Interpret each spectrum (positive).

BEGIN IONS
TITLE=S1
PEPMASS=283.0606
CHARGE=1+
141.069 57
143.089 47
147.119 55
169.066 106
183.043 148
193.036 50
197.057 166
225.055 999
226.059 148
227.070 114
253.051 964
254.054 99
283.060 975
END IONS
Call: Assigned ions: 253.051 C15H9O4+, 225.055 C14H9O3+. Likely formula C16H10O5 ([M+H]+, ion C16H11O5+). Observed at 5.0 min.
Structure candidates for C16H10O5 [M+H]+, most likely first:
  Pseudobaptigenin, O=c1c(-c2ccc3c(c2)OCO3)coc2cc(O)ccc12 (0.21)
  Dehydromaackiain, Oc1ccc2c(c1)OCc1c-2oc2cc3c(cc12)OCO3 (0.06)
  none of these (0.73)

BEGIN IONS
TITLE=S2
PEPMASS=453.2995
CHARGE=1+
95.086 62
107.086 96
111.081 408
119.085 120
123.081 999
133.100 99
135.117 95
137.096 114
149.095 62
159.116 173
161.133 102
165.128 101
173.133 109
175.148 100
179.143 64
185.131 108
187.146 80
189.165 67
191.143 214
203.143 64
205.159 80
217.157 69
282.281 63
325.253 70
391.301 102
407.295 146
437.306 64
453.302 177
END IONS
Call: Fragments: 407.295 C28H39O2+, 191.143 C13H19O+, 137.096 C9H13O+, 123.081 C8H11O+, 119.085 C9H11+, 111.081 C7H11O+. Likely formula C29H40O4 ([M+H]+, ion C29H41O4+). Observed at 6.6 min.

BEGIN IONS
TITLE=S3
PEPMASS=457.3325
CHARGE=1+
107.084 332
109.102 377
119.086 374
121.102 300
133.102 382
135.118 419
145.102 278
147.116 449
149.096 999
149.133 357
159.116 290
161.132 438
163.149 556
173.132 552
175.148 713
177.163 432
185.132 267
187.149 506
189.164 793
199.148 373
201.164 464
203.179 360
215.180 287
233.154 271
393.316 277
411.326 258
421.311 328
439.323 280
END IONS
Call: Fragment formulas: 189.164 C14H21+, 175.148 C13H19+, 149.096 C10H13O+. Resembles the [M+H-2H2O]+ spectrum of a known compound (CC(CCC(O)C(C)C(=O)O)C1CCC2C3C(O)CC4CC(O)CCC4(C)C3CCC12C, m/z 415.3207); the precursor differs by +C2H2O. Ion formula C29H45O4+. The link is tentative. Observed at 6.9 min.

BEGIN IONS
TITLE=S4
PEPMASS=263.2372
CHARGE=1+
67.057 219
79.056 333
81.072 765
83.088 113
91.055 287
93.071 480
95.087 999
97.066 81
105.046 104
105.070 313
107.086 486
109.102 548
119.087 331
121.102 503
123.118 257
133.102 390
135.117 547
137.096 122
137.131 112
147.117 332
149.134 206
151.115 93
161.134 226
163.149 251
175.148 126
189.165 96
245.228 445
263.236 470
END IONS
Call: Fragment formulas: 109.102 C8H13+, 95.087 C7H11+. Ion formula C18H31O+; adduct and structure open. Observed at 7.0 min.

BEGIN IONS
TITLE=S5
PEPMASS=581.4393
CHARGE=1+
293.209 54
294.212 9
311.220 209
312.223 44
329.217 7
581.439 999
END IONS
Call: Fragment formulas: 311.220 C16H32NaO4+, 293.209 C16H30NaO3+. Likely formula C32H62O7 ([M+Na]+, ion C32H62NaO7+). Observed at 7.0 min.

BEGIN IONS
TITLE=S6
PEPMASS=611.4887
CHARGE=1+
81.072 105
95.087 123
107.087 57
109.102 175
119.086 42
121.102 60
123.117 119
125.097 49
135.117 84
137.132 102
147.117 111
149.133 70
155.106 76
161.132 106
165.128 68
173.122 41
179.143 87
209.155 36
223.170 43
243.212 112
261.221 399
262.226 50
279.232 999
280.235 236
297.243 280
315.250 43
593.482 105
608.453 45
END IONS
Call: Tentative composition C36H67O7+. This ion alone may not settle the call. Observed at 7.9 min.

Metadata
Sample origin: Mus musculus
Mass spectrometer: maXis
Preparation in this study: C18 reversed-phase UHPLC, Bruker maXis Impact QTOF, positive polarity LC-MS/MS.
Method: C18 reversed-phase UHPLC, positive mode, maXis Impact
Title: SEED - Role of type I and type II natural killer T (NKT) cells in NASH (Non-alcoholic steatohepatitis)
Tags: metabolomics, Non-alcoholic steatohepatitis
